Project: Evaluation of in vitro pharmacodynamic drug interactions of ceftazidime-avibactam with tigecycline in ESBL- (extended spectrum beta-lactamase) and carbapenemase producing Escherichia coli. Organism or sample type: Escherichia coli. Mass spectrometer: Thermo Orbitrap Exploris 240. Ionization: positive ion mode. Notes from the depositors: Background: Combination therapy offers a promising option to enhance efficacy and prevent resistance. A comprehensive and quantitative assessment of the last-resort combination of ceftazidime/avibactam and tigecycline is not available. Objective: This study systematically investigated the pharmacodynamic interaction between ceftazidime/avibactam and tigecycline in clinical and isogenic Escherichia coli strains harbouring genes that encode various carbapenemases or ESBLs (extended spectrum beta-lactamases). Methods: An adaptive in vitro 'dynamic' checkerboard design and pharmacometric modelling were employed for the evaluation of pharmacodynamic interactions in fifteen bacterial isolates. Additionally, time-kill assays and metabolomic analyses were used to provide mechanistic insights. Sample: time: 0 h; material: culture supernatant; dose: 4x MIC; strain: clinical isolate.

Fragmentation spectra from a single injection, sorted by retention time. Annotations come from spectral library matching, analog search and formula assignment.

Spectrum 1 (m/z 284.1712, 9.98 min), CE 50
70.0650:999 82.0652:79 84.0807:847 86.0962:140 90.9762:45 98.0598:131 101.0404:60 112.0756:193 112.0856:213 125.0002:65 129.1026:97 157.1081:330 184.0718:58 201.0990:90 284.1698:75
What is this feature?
Composition C12H22N5O3+; not identified further. Class: Carboxylic acids and derivatives. Confidence 0.99.
Fragment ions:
  m/z 284.1698 C12H22N5O3+ precursor
  m/z 201.0990 C7H13N4O3+ (loss of C5H9N)
  m/z 184.0718 C7H10N3O3+ (loss of C5H12N2)
  m/z 157.1081 C6H13N4O+ (loss of C6H9NO2)
  m/z 129.1026 C6H13N2O+ (loss of C6H9N3O2)
  m/z 112.0756 C6H10NO+ (loss of C6H12N4O2)
  m/z 98.0598 C5H8NO+ (loss of C7H14N4O2)
  m/z 86.0962 C5H12N+ (loss of C7H10N4O3)
  m/z 84.0807 C5H10N+
  m/z 82.0652 C5H8N+
  m/z 70.0650 C4H8N+

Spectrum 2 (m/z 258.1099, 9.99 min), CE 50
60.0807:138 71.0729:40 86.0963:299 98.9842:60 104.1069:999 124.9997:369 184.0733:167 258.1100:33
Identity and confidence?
Putatively Glycero-3-phosphocholine (C8H20NO6P, [M+H]+): O(CC[N+](C)(C)C)P(=O)([O-])OCC(O)CO. (Lipids and lipid-like molecules > Glycerophospholipids).
Fragment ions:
  m/z 258.1100 C8H21NO6P+ precursor
  m/z 184.0733 C5H15NO4P+ (loss of C3H6O2)
  m/z 124.9997 C2H6O4P+ (loss of C6H15NO2)
  m/z 104.1069 C5H14NO+ (loss of C3H7O5P)
  m/z 98.9842 H4O4P+ (loss of C8H17NO2)
  m/z 86.0963 C5H12N+ (loss of C3H9O6P)
  m/z 60.0807 C3H10N+ (loss of C5H11O6P)

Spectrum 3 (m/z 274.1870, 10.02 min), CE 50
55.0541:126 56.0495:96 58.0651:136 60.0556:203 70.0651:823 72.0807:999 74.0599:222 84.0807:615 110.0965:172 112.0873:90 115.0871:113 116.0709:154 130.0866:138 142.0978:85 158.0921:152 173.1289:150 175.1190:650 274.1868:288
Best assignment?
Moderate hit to Valylarginine, CC(C)C(N)C(=O)NC(CCCN=C(N)N)C(=O)O; C11H23N5O3 as [M+H]+. The formula is firmer than the structure. Class: Organic acids and derivatives > Carboxylic acids and derivatives.
Fragment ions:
  m/z 274.1868 C11H24N5O3+ precursor
  m/z 175.1190 C6H15N4O2+ (loss of C5H9NO)
  m/z 158.0921 C6H12N3O2+ (loss of C5H12N2O)
  m/z 142.0978 C6H12N3O+ (loss of C5H12N2O2)
  m/z 116.0709 C5H10NO2+ (loss of C6H14N4O)
  m/z 115.0871 C5H11N2O+ (loss of C6H13N3O2)
  m/z 112.0873 C5H10N3+ (loss of C6H14N2O3)
  m/z 84.0807 C5H10N+ (loss of C6H14N4O3)
  m/z 72.0807 C4H10N+
  m/z 70.0651 C4H8N+
  m/z 55.0541 C4H7+

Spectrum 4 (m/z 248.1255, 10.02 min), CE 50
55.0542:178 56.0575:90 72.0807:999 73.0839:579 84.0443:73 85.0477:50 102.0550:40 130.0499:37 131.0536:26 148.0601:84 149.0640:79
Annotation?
Composition C12H19NNaO3+; not identified further. This ion alone may not settle the call. Confidence 0.92.
Fragment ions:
  m/z 102.0550 C4H8NO2+ (loss of C8H11NaO)
  m/z 84.0443 C4H6NO+ (loss of C8H13NaO2)
  m/z 72.0807 C4H10N+ (loss of C8H9NaO3)
  m/z 55.0542 C4H7+ (loss of C8H12NNaO3)

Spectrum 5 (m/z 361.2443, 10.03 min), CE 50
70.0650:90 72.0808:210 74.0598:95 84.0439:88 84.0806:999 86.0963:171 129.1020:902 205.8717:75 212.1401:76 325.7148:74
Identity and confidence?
Ion C16H33N4O5+, likely [M+H]+ of C16H32N4O5; structure open. Class: Polypeptides. Confidence 0.97.
Fragment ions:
  m/z 129.1020 C6H13N2O+
  m/z 86.0963 C5H12N+
  m/z 84.0806 C5H10N+
  m/z 84.0439 C4H6NO+
  m/z 74.0598 C3H8NO+
  m/z 72.0808 C4H10N+
  m/z 70.0650 C4H8N+
Possible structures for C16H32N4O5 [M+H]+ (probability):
  Thr-Lys-Leu, CC(C)CC(NC(=O)C(CCCCN)NC(=O)C(N)C(C)O)C(=O)O: 0.27
  Thr-Lys-Ile, CCC(C)C(NC(=O)C(CCCCN)NC(=O)C(N)C(C)O)C(=O)O: 0.05
  none of these: 0.68

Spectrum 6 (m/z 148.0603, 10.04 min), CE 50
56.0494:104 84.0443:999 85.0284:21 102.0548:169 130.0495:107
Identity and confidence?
glutamic acid, C5H9NO4, [M+H]+, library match (level 2). SMILES C(=O)(O)CCC(N)C(=O)O. Belongs to Carboxylic acids and derivatives.
Fragment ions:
  m/z 130.0495 C5H8NO3+ (loss of H2O)
  m/z 102.0548 C4H8NO2+ (loss of CH2O2)
  m/z 85.0284 C4H5O2+ (loss of CH5NO2)
  m/z 84.0443 C4H6NO+ (loss of CH2O2 + H2O)
  m/z 56.0494 C3H6N+ (loss of C2H4O4)

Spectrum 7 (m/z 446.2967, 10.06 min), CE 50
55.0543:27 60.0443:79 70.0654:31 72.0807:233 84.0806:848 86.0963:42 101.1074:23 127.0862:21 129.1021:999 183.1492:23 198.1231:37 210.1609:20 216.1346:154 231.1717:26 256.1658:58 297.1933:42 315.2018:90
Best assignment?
Ion C20H40N5O6+, likely [M+H]+ of C20H39N5O6; structure open. Confidence 0.99.
Fragment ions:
  m/z 315.2018 C14H27N4O4+ (loss of C6H13NO2)
  m/z 256.1658 C12H22N3O3+ (loss of C8H18N2O3)
  m/z 216.1346 C9H18N3O3+
  m/z 129.1021 C6H13N2O+
  m/z 86.0963 C5H12N+
  m/z 84.0806 C5H10N+
  m/z 72.0807 C4H10N+
  m/z 60.0443 C2H6NO+

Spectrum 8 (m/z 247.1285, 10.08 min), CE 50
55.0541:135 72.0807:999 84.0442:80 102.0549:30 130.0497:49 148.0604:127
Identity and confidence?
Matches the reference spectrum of Val-Glu. Formula C10H18N2O5, ion [M+H]+, structure CC(C)C(N)C(=O)NC(CCC(=O)O)C(=O)O. Compound class: Carboxylic acids and derivatives.
Fragment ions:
  m/z 148.0604 C5H10NO4+ (piece *NC(CCC(=O)O)C(=O)O)
  m/z 130.0497 C5H8NO3+ (loss of C5H11NO2)
  m/z 102.0549 C4H8NO2+ (loss of C6H11NO3)
  m/z 84.0442 C4H6NO+ (loss of C6H13NO4)
  m/z 72.0807 C4H10N+ valine immonium
  m/z 55.0541 C4H7+ (loss of C6H12N2O5)

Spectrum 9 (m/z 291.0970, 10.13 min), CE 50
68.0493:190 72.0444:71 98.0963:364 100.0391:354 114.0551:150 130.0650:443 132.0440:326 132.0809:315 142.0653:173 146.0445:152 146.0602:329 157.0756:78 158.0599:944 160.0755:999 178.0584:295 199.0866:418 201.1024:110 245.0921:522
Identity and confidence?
Ion C14H15N2O5+, likely [M+H]+ of C14H14N2O5; structure open. Class: Carboxylic acids and derivatives. Confidence 0.93.
Fragment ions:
  m/z 245.0921 C13H13N2O3+ (loss of CH2O2)
  m/z 201.1024 C12H13N2O+ (loss of C2H2O4)
  m/z 199.0866 C12H11N2O+ (loss of C2H4O4)
  m/z 160.0755 C10H10NO+ (loss of C4H5NO4)
  m/z 158.0599 C10H8NO+ (loss of C4H7NO4)
  m/z 157.0756 C10H9N2+ (loss of C4H6O5)
  m/z 146.0602 C9H8NO+ (loss of C5H7NO4)
  m/z 146.0445 C5H8NO4+ (loss of C9H7NO)
  m/z 142.0653 C10H8N+ (loss of C4H7NO5)
  m/z 132.0809 C9H10N+ (loss of C5H5NO5)
  m/z 132.0440 C8H6NO+ (loss of C6H9NO4)
  m/z 130.0650 C9H8N+ (loss of C5H7NO5)
  m/z 114.0551 C5H8NO2+ (loss of C9H7NO3)
  m/z 100.0391 C4H6NO2+ (loss of C10H9NO3)
  m/z 72.0444 C3H6NO+
  m/z 68.0493 C4H6N+

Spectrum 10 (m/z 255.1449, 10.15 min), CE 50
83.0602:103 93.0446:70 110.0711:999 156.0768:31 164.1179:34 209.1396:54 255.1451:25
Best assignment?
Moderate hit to histidyl-dl-valine, CC(C)C(NC(=O)C(N)Cc1cnc[nH]1)C(=O)O; C11H18N4O3 as [M+H]+. The formula is firmer than the structure. Class: Organic acids and derivatives / Carboxylic acids and derivatives.
Fragment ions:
  m/z 255.1451 C11H19N4O3+ precursor
  m/z 209.1396 C10H17N4O+ (loss of CH2O2)
  m/z 164.1179 C9H14N3+ (loss of C2H5NO3)
  m/z 156.0768 C6H10N3O2+ (loss of C5H9NO)
  m/z 110.0711 C5H8N3+ (loss of C6H11NO3)
  m/z 93.0446 C5H5N2+ (loss of C6H14N2O3)
  m/z 83.0602 C4H7N2+ (loss of C7H12N2O3)

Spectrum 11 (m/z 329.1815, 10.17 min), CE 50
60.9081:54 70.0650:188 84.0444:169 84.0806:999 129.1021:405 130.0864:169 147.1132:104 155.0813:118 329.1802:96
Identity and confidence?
Composition C14H25N4O5+; not identified further. Confidence 0.98.
Fragment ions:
  m/z 329.1802 C14H25N4O5+ precursor
  m/z 155.0813 C7H11N2O2+ (loss of C7H14N2O3)
  m/z 147.1132 C6H15N2O2+ (loss of C8H10N2O3)
  m/z 130.0864 C6H12NO2+ (loss of C8H13N3O3)
  m/z 129.1021 C6H13N2O+
  m/z 84.0806 C5H10N+
  m/z 84.0444 C4H6NO+
  m/z 70.0650 C4H8N+
Possible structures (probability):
  glutamylalanyllysine, CC(NC(=O)C(N)CCC(=O)O)C(=O)NC(CCCCN)C(=O)O as [M+H-H2O]+: 0.22
  PyroGlu-Ala-Lys, CC(NC(=O)C1CCC(=O)N1)C(=O)NC(CCCCN)C(=O)O as [M+H]+: 0.10
  none of these: 0.68

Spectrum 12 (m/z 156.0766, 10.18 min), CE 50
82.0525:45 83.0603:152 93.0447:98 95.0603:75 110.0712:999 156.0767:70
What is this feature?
[M+H]+ of histidine (C6H9N3O2); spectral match. NC(Cc1cnc[nH]1)C(=O)O. (Carboxylic acids and derivatives).
Fragment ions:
  m/z 156.0767 C6H10N3O2+ precursor
  m/z 110.0712 C5H8N3+ histidine immonium
  m/z 95.0603 C5H7N2+ (loss of CH3NO2)
  m/z 93.0447 C5H5N2+ (loss of CH5NO2)
  m/z 83.0603 C4H7N2+ (piece *Cc1cnc[nH]1)

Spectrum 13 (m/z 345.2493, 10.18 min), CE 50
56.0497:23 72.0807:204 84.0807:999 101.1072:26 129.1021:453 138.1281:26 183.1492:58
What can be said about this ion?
Ion C16H33N4O4+, likely [M+H]+ of C16H32N4O4; structure open. Class: Polypeptides. Confidence 0.99.
Fragment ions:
  m/z 183.1492 C10H19N2O+ (loss of C6H14N2O3)
  m/z 129.1021 C6H13N2O+
  m/z 84.0807 C5H10N+
  m/z 72.0807 C4H10N+
Possible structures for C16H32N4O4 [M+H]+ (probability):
  Lys-Val-Val, CC(C)C(NC(=O)C(NC(=O)C(N)CCCCN)C(C)C)C(=O)O: 0.30
  Val-Lys-Val, CC(C)C(N)C(=O)NC(CCCCN)C(=O)NC(C(=O)O)C(C)C: 0.04
  none of these: 0.66

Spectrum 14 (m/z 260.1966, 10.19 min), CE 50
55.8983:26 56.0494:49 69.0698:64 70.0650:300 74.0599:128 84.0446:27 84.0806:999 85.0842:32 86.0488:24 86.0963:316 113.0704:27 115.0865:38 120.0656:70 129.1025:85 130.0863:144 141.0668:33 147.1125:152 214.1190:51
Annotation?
Ion C12H26N3O3+, likely [M+H]+ of C12H25N3O3; structure open. Class: Carboxylic acids and derivatives. Confidence 0.96.
Fragment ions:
  m/z 147.1125 C6H15N2O2+ (loss of C6H11NO)
  m/z 130.0863 C6H12NO2+ (loss of C6H14N2O)
  m/z 129.1025 C6H13N2O+ (loss of C6H13NO2)
  m/z 120.0656 C4H10NO3+ (loss of C8H16N2)
  m/z 86.0963 C5H12N+ (loss of C7H14N2O3)
  m/z 84.0806 C5H10N+ (loss of C7H16N2O3)
  m/z 74.0599 C3H8NO+ (loss of C9H18N2O2)
  m/z 70.0650 C4H8N+ (loss of C8H18N2O3)
  m/z 69.0698 C5H9+ (loss of C7H17N3O3)
  m/z 56.0494 C3H6N+

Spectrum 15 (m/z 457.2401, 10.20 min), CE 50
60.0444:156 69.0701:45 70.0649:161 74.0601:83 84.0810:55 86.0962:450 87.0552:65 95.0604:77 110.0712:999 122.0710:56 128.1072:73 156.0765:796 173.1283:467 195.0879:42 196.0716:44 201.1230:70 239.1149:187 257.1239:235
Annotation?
Ion C19H33N6O7+, likely [M+H]+ of C19H32N6O7; structure open. Class: Polypeptides. Confidence 1.00.
Fragment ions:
  m/z 257.1239 C10H17N4O4+
  m/z 239.1149 C12H17NO4+•
  m/z 201.1230 C9H17N2O3+
  m/z 196.0716 C8H10N3O3+
  m/z 195.0879 C8H11N4O2+
  m/z 173.1283 C8H17N2O2+
  m/z 156.0765 C6H10N3O2+
  m/z 128.1072 C7H14NO+
  m/z 122.0710 C6H8N3+
  m/z 110.0712 C5H8N3+
  m/z 95.0604 C5H7N2+
  m/z 87.0552 C3H7N2O+
  m/z 86.0962 C5H12N+
  m/z 84.0810 C5H10N+
  m/z 74.0601 C3H8NO+
  m/z 70.0649 C4H8N+
  m/z 69.0701 C5H9+
  m/z 60.0444 C2H6NO+
Possible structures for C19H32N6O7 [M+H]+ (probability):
  CC(C)CC(NC(=O)C(N)CO)C(=O)NC(C(=O)NC(Cc1cnc[nH]1)C(=O)O)C(C)O (in silico): 0.07
  CCC(C)C(NC(=O)C(N)CO)C(=O)NC(C(=O)NC(Cc1cnc[nH]1)C(=O)O)C(C)O (in silico): 0.06
  none of these: 0.87

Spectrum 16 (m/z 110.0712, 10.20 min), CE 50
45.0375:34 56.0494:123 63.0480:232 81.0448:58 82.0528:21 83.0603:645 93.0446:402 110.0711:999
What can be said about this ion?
Composition C5H8N3+; not identified further. May be an in-source fragment. Confidence 1.00.
Fragment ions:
  m/z 110.0711 C5H8N3+ precursor
  m/z 93.0446 C5H5N2+ (loss of NH3)
  m/z 83.0603 C4H7N2+ (loss of HCN)
  m/z 81.0448 C4H5N2+ (loss of CH3N)
  m/z 56.0494 C3H6N+ (loss of C2H2N2)

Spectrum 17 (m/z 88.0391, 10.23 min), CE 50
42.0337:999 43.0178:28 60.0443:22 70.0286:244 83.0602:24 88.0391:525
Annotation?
Ion C3H6NO2+, likely [M+H]+ of C3H5NO2; structure open. Class: Carboxylic acids and derivatives. Confidence 0.95.
Fragment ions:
  m/z 88.0391 C3H6NO2+ precursor
  m/z 70.0286 C3H4NO+ (loss of H2O)
  m/z 42.0337 C2H4N+ (loss of CH2O2)
Possible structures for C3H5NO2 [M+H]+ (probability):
  Dehydroalanine, C=C(N)C(=O)O: 0.22
  aziridine-2-carboxylic acid, O=C(O)C1CN1: 0.07
  none of these: 0.71

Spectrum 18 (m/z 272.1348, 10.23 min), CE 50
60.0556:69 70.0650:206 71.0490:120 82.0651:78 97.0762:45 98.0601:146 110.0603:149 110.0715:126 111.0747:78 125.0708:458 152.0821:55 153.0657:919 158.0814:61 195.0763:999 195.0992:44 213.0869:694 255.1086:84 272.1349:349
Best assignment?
Ion C10H18N5O4+, likely [M+H]+ of C10H17N5O4; structure open. Class: Carboxylic acids and derivatives. Confidence 0.98.
Fragment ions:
  m/z 272.1349 C10H18N5O4+ precursor
  m/z 255.1086 C10H15N4O4+ (loss of NH3)
  m/z 213.0869 C9H13N2O4+ (loss of CH5N3)
  m/z 195.0763 C9H11N2O3+ (loss of CH7N3O)
  m/z 158.0814 C7H12NO3+ (loss of C3H6N4O)
  m/z 153.0657 C7H9N2O2+ (loss of C3H9N3O2)
  m/z 152.0821 C7H10N3O+ (loss of C3H8N2O3)
  m/z 125.0708 C6H9N2O+ (loss of C4H9N3O3)
  m/z 110.0715 C5H8N3+ (loss of C5H10N2O4)
  m/z 110.0603 C6H8NO+ (loss of C4H10N4O3)
  m/z 98.0601 C5H8NO+ (loss of C5H10N4O3)
  m/z 97.0762 C5H9N2+ (loss of C5H9N3O4)
  m/z 82.0651 C5H8N+ (loss of C5H10N4O4)
  m/z 71.0490 C4H7O+
  m/z 70.0650 C4H8N+
Possible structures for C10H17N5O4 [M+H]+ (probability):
  cyclo(L-arginyl-aspartyl), N=C(N)NCCCC1NC(=O)C(CC(=O)O)NC1=O: 0.39
  none of these: 0.61

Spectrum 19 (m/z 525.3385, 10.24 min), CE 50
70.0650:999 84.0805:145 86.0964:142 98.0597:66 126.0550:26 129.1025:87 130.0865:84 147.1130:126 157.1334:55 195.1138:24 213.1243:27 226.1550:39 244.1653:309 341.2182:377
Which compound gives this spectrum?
Ion C25H45N6O6+, likely [M+H]+ of C25H44N6O6; structure open. Class: Polypeptides. Confidence 1.00.
Fragment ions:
  m/z 341.2182 C16H29N4O4+ (loss of C9H16N2O2)
  m/z 244.1653 C11H22N3O3+
  m/z 157.1334 C8H17N2O+
  m/z 147.1130 C6H15N2O2+
  m/z 130.0865 C6H12NO2+
  m/z 129.1025 C6H13N2O+
  m/z 98.0597 C5H8NO+
  m/z 86.0964 C5H12N+
  m/z 84.0805 C5H10N+
  m/z 70.0650 C4H8N+
Possible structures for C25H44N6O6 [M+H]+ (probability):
  CCC(C)C(NC(=O)C(C)N)C(=O)N1CCCC1C(=O)N1CCCC1C(=O)NC(CCCCN)C(=O)O (in silico): 0.15
  CC(C)CC(NC(=O)C(C)N)C(=O)N1CCCC1C(=O)N1CCCC1C(=O)NC(CCCCN)C(=O)O (in silico): 0.09
  none of these: 0.76

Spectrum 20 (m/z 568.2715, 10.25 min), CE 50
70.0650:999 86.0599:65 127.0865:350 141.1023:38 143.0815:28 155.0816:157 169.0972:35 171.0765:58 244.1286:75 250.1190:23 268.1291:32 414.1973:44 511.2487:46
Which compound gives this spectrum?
Ion C24H38N7O9+, likely [M+H]+ of C24H37N7O9; structure open. Class: Polypeptides. Confidence 1.00.
Fragment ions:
  m/z 414.1973 C17H28N5O7+ (loss of C7H10N2O2)
  m/z 244.1286 C10H18N3O4+
  m/z 171.0765 C7H11N2O3+
  m/z 155.0816 C7H11N2O2+
  m/z 127.0865 C6H11N2O+
  m/z 86.0599 C4H8NO+
  m/z 70.0650 C4H8N+
Possible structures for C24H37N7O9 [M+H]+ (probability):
  CC(NC(=O)C1CCCN1C(=O)CNC(=O)C1CC(O)CN1C(=O)C1CCCN1C(=O)CN)C(=O)NCC(=O)O (in silico): 0.18
  none of these: 0.82

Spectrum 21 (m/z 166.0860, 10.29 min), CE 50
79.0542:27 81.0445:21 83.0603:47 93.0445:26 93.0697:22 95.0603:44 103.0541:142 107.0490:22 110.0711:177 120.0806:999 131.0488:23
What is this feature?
Ion C9H12NO2+, likely [M+H]+ of C9H11NO2; structure open. Class: Carboxylic acids and derivatives. Confidence 1.00.
Fragment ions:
  m/z 120.0806 C8H10N+ (loss of CH2O2)
  m/z 103.0541 C8H7+ (loss of CH5NO2)
Possible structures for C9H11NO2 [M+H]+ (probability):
  Phenylalanine, NC(Cc1ccccc1)C(=O)O: 0.37
  none of these: 0.63

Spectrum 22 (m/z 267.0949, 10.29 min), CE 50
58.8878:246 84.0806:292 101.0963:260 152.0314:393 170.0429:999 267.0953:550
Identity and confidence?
Ion C10H16N2NaO5+, likely [M+Na]+ of C10H16N2O5; structure open. Class: Carboxylic acids and derivatives. Confidence 0.99.
Fragment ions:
  m/z 267.0953 C10H16N2NaO5+ precursor
  m/z 170.0429 C5H9NNaO4+ (loss of C5H7NO)
  m/z 152.0314 C5H7NNaO3+ (loss of C5H9NO2)
  m/z 101.0963 C6H13O+ (loss of C4H3N2NaO4)
  m/z 84.0806 C5H10N+ (loss of C5H6NNaO5)

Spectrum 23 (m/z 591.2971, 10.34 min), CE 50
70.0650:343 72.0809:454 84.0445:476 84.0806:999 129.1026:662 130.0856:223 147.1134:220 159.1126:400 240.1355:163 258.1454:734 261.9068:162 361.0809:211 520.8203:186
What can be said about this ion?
Ion C24H43N6O11+, likely [M+H]+ of C24H42N6O11; structure open. Class: Carboxylic acids and derivatives. Confidence 0.93.
Fragment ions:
  m/z 240.1355 C13H20O4+•
  m/z 159.1126 C7H15N2O2+
  m/z 147.1134 C6H15N2O2+
  m/z 130.0856 C6H12NO2+
  m/z 129.1026 C6H13N2O+
  m/z 84.0806 C5H10N+
  m/z 84.0445 C4H6NO+
  m/z 72.0809 C4H10N+
  m/z 70.0650 C4H8N+

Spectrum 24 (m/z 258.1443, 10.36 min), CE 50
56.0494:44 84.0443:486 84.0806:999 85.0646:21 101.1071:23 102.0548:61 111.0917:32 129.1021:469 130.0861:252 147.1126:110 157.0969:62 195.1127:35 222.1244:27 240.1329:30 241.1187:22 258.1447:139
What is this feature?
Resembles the [M+H]+ spectrum of a known compound (NC(CCCCNC(=O)CCC(N)C(=O)O)C(=O)O, m/z 276.1554); the precursor differs by -H2O. Ion formula C11H20N3O4+. Most simply water lost: an anhydro form, or an in-source dehydration ion of the same compound, position undetermined. The scaffold is a hypothesis. Possibly an in-source product of 23.
Fragment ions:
  m/z 258.1447 C11H20N3O4+ precursor
  m/z 241.1187 C11H17N2O4+ (loss of NH3)
  m/z 195.1127 C10H15N2O2+ (loss of CH5NO2)
  m/z 147.1126 C6H15N2O2+ (loss of C5H5NO2)
  m/z 130.0861 C6H12NO2+ (loss of C5H8N2O2)
  m/z 129.1021 C6H13N2O+ (loss of C5H7NO3)
  m/z 111.0917 C6H11N2+ (loss of C5H9NO4)
  m/z 102.0548 C4H8NO2+ (loss of C7H12N2O2)
  m/z 101.1071 C5H13N2+ (loss of C6H7NO4)
  m/z 84.0806 C5H10N+ (loss of C6H10N2O4)
  m/z 84.0443 C4H6NO+ (loss of C7H14N2O3)
  m/z 56.0494 C3H6N+

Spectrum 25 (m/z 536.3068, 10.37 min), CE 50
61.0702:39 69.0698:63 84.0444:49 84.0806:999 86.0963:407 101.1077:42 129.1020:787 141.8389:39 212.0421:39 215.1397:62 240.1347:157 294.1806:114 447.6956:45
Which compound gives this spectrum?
Ion C26H42N5O7+, likely [M+H]+ of C26H41N5O7; structure open. Confidence 0.99.
Fragment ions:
  m/z 294.1806 C15H24N3O3+
  m/z 240.1347 C11H18N3O3+
  m/z 215.1397 C10H19N2O3+
  m/z 129.1020 C6H13N2O+
  m/z 101.1077 C5H13N2+
  m/z 86.0963 C5H12N+
  m/z 84.0806 C5H10N+
  m/z 84.0444 C4H6NO+
  m/z 69.0698 C5H9+
Possible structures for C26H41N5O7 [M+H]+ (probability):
  CCC(C)C(N)C(=O)NC(CCC(=O)O)C(=O)NC(CCCCN)C(=O)NC(Cc1ccccc1)C(=O)O (in silico): 0.20
  none of these: 0.80

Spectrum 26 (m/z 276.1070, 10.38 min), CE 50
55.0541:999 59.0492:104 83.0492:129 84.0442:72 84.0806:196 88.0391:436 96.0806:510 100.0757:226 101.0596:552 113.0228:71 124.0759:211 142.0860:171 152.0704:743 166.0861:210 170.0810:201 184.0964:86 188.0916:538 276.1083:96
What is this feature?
Composition C11H18NO7+; not identified further. Class: Carboxylic acids and derivatives. Confidence 0.99.
Fragment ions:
  m/z 276.1083 C11H18NO7+ precursor
  m/z 188.0916 C8H14NO4+ (loss of C3H4O3)
  m/z 184.0964 C9H14NO3+ (loss of C2H4O4)
  m/z 170.0810 C8H12NO3+ (loss of C3H6O4)
  m/z 166.0861 C9H12NO2+ (loss of C2H6O5)
  m/z 152.0704 C8H10NO2+ (loss of C3H8O5)
  m/z 142.0860 C7H12NO2+ (loss of C4H6O5)
  m/z 124.0759 C7H10NO+ (loss of C4H8O6)
  m/z 113.0228 C5H5O3+ (loss of C6H13NO4)
  m/z 101.0596 C5H9O2+ (loss of C6H9NO5)
  m/z 100.0757 C5H10NO+ (loss of C6H8O6)
  m/z 96.0806 C6H10N+ (loss of C5H8O7)
  m/z 88.0391 C3H6NO2+ (loss of C8H12O5)
  m/z 84.0806 C5H10N+ (loss of C6H8O7)
  m/z 84.0442 C4H6NO+ (loss of C7H12O6)
  m/z 83.0492 C5H7O+ (loss of C6H11NO6)
  m/z 59.0492 C3H7O+
  m/z 55.0541 C4H7+

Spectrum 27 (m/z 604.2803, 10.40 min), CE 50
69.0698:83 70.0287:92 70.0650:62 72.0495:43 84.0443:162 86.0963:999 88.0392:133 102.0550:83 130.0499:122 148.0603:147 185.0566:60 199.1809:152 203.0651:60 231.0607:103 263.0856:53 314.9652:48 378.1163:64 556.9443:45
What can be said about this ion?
Ion C25H42N5O12+, likely [M+H]+ of C25H41N5O12; structure open. Class: Polypeptides. Confidence 0.98.
Fragment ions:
  m/z 263.0856 C21H11+
  m/z 231.0607 C8H11N2O6+
  m/z 199.1809 C11H23N2O+
  m/z 148.0603 C5H10NO4+
  m/z 130.0499 C5H8NO3+
  m/z 102.0550 C4H8NO2+
  m/z 88.0392 C3H6NO2+
  m/z 86.0963 C5H12N+
  m/z 84.0443 C4H6NO+
  m/z 70.0650 C4H8N+
  m/z 70.0287 C3H4NO+
  m/z 69.0698 C5H9+

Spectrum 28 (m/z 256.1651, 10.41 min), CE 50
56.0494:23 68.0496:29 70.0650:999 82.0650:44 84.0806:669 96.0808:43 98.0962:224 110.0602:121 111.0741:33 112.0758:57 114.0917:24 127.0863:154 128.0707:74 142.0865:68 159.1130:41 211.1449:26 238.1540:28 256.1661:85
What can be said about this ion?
Tentative composition C12H22N3O3+. Confidence 0.76.
Fragment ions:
  m/z 256.1661 C12H22N3O3+ precursor
  m/z 159.1130 C7H15N2O2+ (loss of C5H7NO)
  m/z 142.0865 C7H12NO2+ (loss of C5H10N2O)
  m/z 128.0707 C6H10NO2+ (loss of C6H12N2O)
  m/z 127.0863 C6H11N2O+ (loss of C6H11NO2)
  m/z 112.0758 C6H10NO+ (loss of C6H12N2O2)
  m/z 110.0602 C6H8NO+ (loss of C6H14N2O2)
  m/z 98.0962 C6H12N+ (loss of C6H10N2O3)
  m/z 96.0808 C6H10N+ (loss of C6H12N2O3)
  m/z 84.0806 C5H10N+ (loss of C7H12N2O3)
  m/z 82.0650 C5H8N+ (loss of C7H14N2O3)
  m/z 70.0650 C4H8N+ (loss of C8H14N2O3)

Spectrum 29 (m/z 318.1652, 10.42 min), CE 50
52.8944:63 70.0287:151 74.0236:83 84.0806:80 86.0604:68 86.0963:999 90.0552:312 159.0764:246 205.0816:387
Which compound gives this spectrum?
Ion C13H24N3O6+, likely [M+H]+ of C13H23N3O6; structure open. Class: Carboxylic acids and derivatives. Confidence 1.00.
Fragment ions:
  m/z 205.0816 C7H13N2O5+ (loss of C6H11NO)
  m/z 159.0764 C6H11N2O3+ (loss of C7H13NO3)
  m/z 90.0552 C3H8NO2+
  m/z 86.0963 C5H12N+
  m/z 86.0604 C4H8NO+
  m/z 84.0806 C5H10N+
  m/z 74.0236 C2H4NO2+
  m/z 70.0287 C3H4NO+
Possible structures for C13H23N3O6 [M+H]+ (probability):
  Leu-Asp-Ala, CC(C)CC(N)C(=O)NC(CC(=O)O)C(=O)NC(C)C(=O)O: 0.13
  Ile-Asp-Ala, CCC(C)C(N)C(=O)NC(CC(=O)O)C(=O)NC(C)C(=O)O: 0.08
  none of these: 0.79
